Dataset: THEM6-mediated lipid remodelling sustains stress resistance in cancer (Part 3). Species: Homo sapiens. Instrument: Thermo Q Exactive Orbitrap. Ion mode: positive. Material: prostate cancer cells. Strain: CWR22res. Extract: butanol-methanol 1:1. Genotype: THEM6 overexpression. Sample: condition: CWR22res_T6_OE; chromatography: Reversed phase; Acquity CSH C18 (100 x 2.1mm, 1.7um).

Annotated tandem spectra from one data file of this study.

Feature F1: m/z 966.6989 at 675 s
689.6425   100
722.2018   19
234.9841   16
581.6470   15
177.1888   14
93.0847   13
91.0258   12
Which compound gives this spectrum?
Level 3: PI 42:1 | C51H97O13P | [M+NH4]+.
Fragment ions: 689.6425 C45H85O4+ | 234.9841 C3H8O10P+

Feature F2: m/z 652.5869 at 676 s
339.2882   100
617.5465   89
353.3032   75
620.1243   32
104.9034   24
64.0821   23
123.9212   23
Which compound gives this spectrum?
[M+NH4]+ of DG 18:1_19:1, C40H74O5 (rule-based lipid annotation).
Fragment ions: 617.5465 C40H73O4+ (H2O + NH3 lost) | 353.3032 C22H41O3+ | 339.2882 C21H39O3+

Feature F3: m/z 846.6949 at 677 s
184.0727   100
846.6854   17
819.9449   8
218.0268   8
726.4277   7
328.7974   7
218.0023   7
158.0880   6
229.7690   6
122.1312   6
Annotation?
PC 40:0, C48H96NO8P, [M+H]+; phosphatidylcholine by its class-specific fragments. Sum composition; the individual chains are not resolved.
Fragment ions: 846.6854 precursor | 184.0727 C5H15NO4P+

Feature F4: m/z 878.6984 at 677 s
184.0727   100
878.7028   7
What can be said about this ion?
Level 3: PC O-44:5 | C52H96NO7P | [M+H]+. Sum composition; the individual chains are not resolved.
Fragment ions: 878.7028 precursor | 184.0727 C5H15NO4P+

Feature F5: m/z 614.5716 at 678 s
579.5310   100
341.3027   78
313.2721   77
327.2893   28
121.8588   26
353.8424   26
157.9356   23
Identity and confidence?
Fragments are those of a diacylglycerol. Mass fits DG 34:0, C37H72O5, as [M+NH4]+.
Fragment ions: 579.5310 C37H71O4+ (H2O + NH3 lost) | 341.3027 C21H41O3+ | 327.2893 C20H39O3+ | 313.2721 C19H37O3+

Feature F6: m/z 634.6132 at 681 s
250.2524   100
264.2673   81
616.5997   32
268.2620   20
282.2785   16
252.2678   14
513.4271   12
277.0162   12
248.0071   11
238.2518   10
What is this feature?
[M+H]+ of Cer 41:2;O2, C41H79NO3 (rule-based lipid annotation). Sum composition; the individual chains are not resolved.
Fragment ions: 616.5997 C41H78NO2+ (H2O lost) | 282.2785 C18H36NO+ | 268.2620 C17H34NO+ | 264.2673 C18H34N+ | 252.2678 C17H34N+ | 250.2524 C17H32N+ | 238.2518 C16H32N+

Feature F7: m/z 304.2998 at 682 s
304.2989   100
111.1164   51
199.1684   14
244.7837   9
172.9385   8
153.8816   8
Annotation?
Ion formula C21H38N+; adduct and structure open.
Fragment ions: 304.2989 precursor | 111.1164 C8H15+

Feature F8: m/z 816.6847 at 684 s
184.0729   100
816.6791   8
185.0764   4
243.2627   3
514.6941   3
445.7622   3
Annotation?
[M+H]+ of PC O-39:1, C47H94NO7P (rule-based lipid annotation). Sum composition; the individual chains are not resolved.
Fragment ions: 816.6791 precursor | 184.0729 C5H15NO4P+
